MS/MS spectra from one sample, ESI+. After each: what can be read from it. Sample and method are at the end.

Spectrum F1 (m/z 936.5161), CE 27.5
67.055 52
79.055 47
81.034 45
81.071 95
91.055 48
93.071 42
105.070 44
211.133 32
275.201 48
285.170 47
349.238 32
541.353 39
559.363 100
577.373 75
C45H78NO19+; most likely C45H74O19 as [M+NH4]+. No structure assigned.
Assigned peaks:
- 67.055 C5H7+
- 79.055 C6H7+
- 81.034 C5H5O+
- 81.071 C6H9+
- 91.055 C7H7+
- 93.071 C7H9+
- 105.070 C8H9+
- 211.133 C12H19O3+
- 275.201 C18H27O2+
- 285.170 C15H25O5+
- 349.238 C21H33O4+
- 559.363 C33H51O7+
- 577.373 C33H53O8+

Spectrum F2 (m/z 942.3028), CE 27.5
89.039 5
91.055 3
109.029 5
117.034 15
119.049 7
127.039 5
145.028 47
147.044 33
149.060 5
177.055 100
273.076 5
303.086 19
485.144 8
C45H52NO21+; most likely C45H48O21 as [M+NH4]+. No structure assigned.
Assigned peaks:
- 89.039 C7H5+
- 109.029 C6H5O2+
- 117.034 C8H5O+
- 119.049 C8H7O+
- 127.039 C6H7O3+
- 145.028 C9H5O2+
- 147.044 C9H7O2+
- 149.060 C9H9O2+
- 177.055 C10H9O3+
- 273.076 C15H13O5+
- 303.086 C16H15O6+
- 485.144 C25H25O10+

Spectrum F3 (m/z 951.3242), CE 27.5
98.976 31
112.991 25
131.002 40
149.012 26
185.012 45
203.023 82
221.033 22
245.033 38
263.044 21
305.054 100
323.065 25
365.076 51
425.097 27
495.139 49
Not annotated.

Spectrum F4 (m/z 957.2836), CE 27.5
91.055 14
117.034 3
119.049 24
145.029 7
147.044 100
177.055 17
Unassigned.

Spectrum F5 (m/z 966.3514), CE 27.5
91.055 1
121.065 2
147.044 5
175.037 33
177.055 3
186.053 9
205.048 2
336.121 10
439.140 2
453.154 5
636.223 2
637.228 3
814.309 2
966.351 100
Not annotated.

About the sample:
Source given for the study: Persicaria chinensis
Instrument: Q Exactive
Study: Reference metabolome of Persicaria chinensis, several tissues, redundant spectra removed
